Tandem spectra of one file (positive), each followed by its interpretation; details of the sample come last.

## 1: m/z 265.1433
91.0547 23 C7H7+
92.0581 13
109.0651 11 C7H9O+
119.0857 11 C9H11+
131.0704 91 C6H11O3+
135.0804 11 C9H11O+
141.0910 49 C8H13O2+
145.0862 10 C7H13O3+
145.1009 14 C11H13+
149.0961 17 C10H13O+
159.0805 14 C11H11O+
159.1167 16 C12H15+
161.0961 13 C11H13O+
163.0752 14 C10H11O2+
173.0962 28 C12H13O+ (loss of C3H8O3)
173.1347 15
177.0909 14 C11H13O2+ (loss of C4H8O2)
177.1273 12 C12H17O+ (loss of C3H4O3)
187.1116 16 C13H15O+ (loss of C2H6O3)
201.1273 27 C14H17O+ (loss of CH2O2 + H2O)
205.0831 10
205.1214 19
219.1003 12
219.1371 22
229.1214 18
247.1071 13
247.1307 56
265.1442 100 C15H21O4+ (precursor)
-> Composition C15H21O4+; not identified further. RT = 4.9 min

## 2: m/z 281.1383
99.0447 11 C5H7O2+
105.0702 11 C8H9+
107.0859 12 C8H11+
109.0652 13 C7H9O+
119.0856 14 C9H11+
123.0803 12 C8H11O+
133.1014 13
135.0808 11 C9H11O+
151.0752 11 C9H11O2+
157.1013 13
161.0961 16 C11H13O+
165.0907 11 C10H13O2+
171.1165 11
175.0753 11 C11H11O2+
175.1117 24 C12H15O+
179.1064 12 C11H15O2+
189.0901 13
189.1267 11 C13H17O+ (loss of C2H4O4)
199.1119 12 C14H15O+ (loss of CH6O4)
203.1064 26 C13H15O2+ (loss of C2H6O3)
207.0996 10
217.1220 31 C14H17O2+ (loss of CH2O2 + H2O)
221.1140 17
235.1326 21 C14H19O3+ (loss of CH2O2)
245.1168 25 C15H17O3+ (loss of 2 H2O)
249.1263 11
263.1285 43 C15H19O4+ (loss of H2O)
281.1369 100 C15H21O5+ (precursor)
-> Level 3: related to the [M+H-H2O]+ ion of artemisinin, CC1CCC2C(C)C(=O)OC3OC4(C)CCC1C32OO4, with +O (+15.9949 Da). Ion formula C15H21O5+. The scaffold is a hypothesis. RT = 4.8 min

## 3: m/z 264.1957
91.0547 59 C7H7+
129.0911 3 C7H13O2+
172.1332 30 C9H18NO2+ (loss of C7H8)
232.1527 1
246.1118 2
264.1957 100 C16H26NO2+ (precursor)
-> Likely formula C16H26NO2 ([M]+, ion C16H26NO2+). RT = 4.8 min.
Ranked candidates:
COC(=O)CCCCC[N+](C)(C)Cc1ccccc1 as [M]+ (in silico): 0.21
methyl 6-[benzyl(ethyl)amino]hexanoate, CCN(CCCCCC(=O)OC)Cc1ccccc1 as [M+H]+: 0.09
something else: 0.70

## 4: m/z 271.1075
163.0726 3
165.0883 12
180.0806 100 C13H10N+ (loss of C2H5NO3)
181.0882 2
182.0963 20 C13H12N+ (loss of C2H3NO3)
195.0989 2
208.0756 7 C14H10NO+ (loss of CH5NO2)
210.0912 69 C14H12NO+ (loss of CH3NO2)
236.0702 4 C15H10NO2+ (loss of H2O + NH3)
253.0968 10 C15H13N2O2+ (loss of H2O)
254.0809 60 C15H12NO3+ (loss of NH3)
271.1081 6 C15H15N2O3+ (precursor)
-> Neutral formula C15H14N2O3 ([M+H]+); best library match 10,11-Dihydro-10,11-dihydroxycarbamazepine, SMILES c1cccc2c1N(C(N)=O)c1ccccc1C(O)C2O. RT = 4.8 min

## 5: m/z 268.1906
81.0704 6 C6H9+
85.0654 48 C5H9O+
89.0603 5
103.0758 4
107.0858 8 C8H11+
112.0762 4
117.0549 100 C5H9O3+
117.0912 39 C6H13O2+
124.0760 10 C7H10NO+
125.0962 4
138.0913 4 C8H12NO+
153.1020 4
154.0864 3
162.1271 3
168.1017 7 C9H14NO2+
194.1173 6 C11H16NO2+ (loss of C4H10O)
208.1321 3
218.1540 5 C14H20NO+ (loss of CH6O2)
233.1171 7
236.0927 5
236.1292 7
236.1643 64 C14H22NO2+ (loss of CH4O)
250.1081 5
250.1429 9
250.1803 4
251.1274 7
251.1492 7
268.1913 49 C15H26NO3+ (precursor)
-> Composition C15H26NO3+; not identified further. RT = 4.8 min

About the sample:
Source given for the study: environmental samples
MS platform: Q Exactive
Preparation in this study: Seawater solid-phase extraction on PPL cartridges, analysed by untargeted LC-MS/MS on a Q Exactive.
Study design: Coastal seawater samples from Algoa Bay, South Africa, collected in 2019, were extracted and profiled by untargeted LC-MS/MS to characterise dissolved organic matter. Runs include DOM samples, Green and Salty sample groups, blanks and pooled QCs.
Material: coastal sea water DOM
Extract: PPL solid-phase extraction
Study: Coastla Survey from Algoa Bay South Africa
